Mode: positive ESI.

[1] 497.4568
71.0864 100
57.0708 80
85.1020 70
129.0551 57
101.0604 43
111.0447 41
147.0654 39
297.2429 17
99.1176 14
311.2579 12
The ion is C31H61O4+. Retention time: 14.0 min.
Fragment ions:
57.0708 C4H9+
71.0864 C5H11+
85.1020 C6H13+
99.1176 C7H15+
101.0604 C5H9O2+
111.0447 C6H7O2+
129.0551 C6H9O3+
147.0654 C6H11O4+
297.2429 C18H33O3+
311.2579 C19H35O3+

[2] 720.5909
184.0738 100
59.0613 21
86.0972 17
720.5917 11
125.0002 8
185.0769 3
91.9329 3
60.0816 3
ether phosphatidylcholine; PC O-32:0; C40H82NO7P; [M+H]+. Retention time: 14.0 min.
Fragment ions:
86.0972 C5H12N+
125.0002 C2H6O4P+
720.5917 C40H83NO7P+ precursor

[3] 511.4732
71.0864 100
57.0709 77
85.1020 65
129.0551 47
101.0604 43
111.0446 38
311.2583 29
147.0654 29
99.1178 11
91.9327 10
The ion is C32H63O4+. Class: Fatty Acyls. Retention time: 14.1 min.
Fragment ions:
57.0709 C4H9+
71.0864 C5H11+
85.1020 C6H13+
99.1178 C7H15+
101.0604 C5H9O2+
111.0446 C6H7O2+
129.0551 C6H9O3+
147.0654 C6H11O4+
311.2583 C19H35O3+

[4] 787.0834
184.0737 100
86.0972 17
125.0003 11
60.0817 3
No annotation. Retention time: 14.1 min.

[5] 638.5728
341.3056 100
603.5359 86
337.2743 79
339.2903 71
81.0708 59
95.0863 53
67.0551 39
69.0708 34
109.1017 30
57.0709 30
The ion is C39H76NO5+. Retention time: 14.1 min.
Fragment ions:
57.0709 C4H9+
67.0551 C5H7+
69.0708 C5H9+
81.0708 C6H9+
95.0863 C7H11+
109.1017 C8H13+
337.2743 C21H37O3+
339.2903 C21H39O3+
341.3056 C21H41O3+
603.5359 C39H71O4+ (loss of H2O + NH3)

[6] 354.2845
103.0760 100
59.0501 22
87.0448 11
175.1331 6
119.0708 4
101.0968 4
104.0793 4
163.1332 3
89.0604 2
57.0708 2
C17H40NO6+; most likely C17H36O6 as [M+NH4]+. No structure assigned. Retention time: 14.2 min.
Structure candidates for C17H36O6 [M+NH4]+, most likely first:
CCCCOCCOCCOCOCCOCCOCCCC 0.42
none of these 0.58
Fragment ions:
59.0501 C3H7O+
87.0448 C4H7O2+
103.0760 C5H11O2+
175.1331 C9H19O3+

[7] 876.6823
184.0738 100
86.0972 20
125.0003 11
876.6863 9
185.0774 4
ether phosphatidylcholine; PC O-44:6; C52H94NO7P; [M+H]+. Retention time: 14.2 min.
Fragment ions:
86.0972 C5H12N+
125.0003 C2H6O4P+
876.6863 C52H95NO7P+ precursor

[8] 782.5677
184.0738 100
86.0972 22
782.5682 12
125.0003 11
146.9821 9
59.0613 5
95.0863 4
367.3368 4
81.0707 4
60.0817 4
The ion is C42H82NNaO8P+. Class: Glycerophospholipids. Retention time: 14.2 min.
Fragment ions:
86.0972 C5H12N+
95.0863 C7H11+
146.9821 C2H5NaO4P+
782.5682 C42H82NNaO8P+ precursor

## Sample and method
Source: Homo sapiens
Acquired on: Q-Exactive
Preparation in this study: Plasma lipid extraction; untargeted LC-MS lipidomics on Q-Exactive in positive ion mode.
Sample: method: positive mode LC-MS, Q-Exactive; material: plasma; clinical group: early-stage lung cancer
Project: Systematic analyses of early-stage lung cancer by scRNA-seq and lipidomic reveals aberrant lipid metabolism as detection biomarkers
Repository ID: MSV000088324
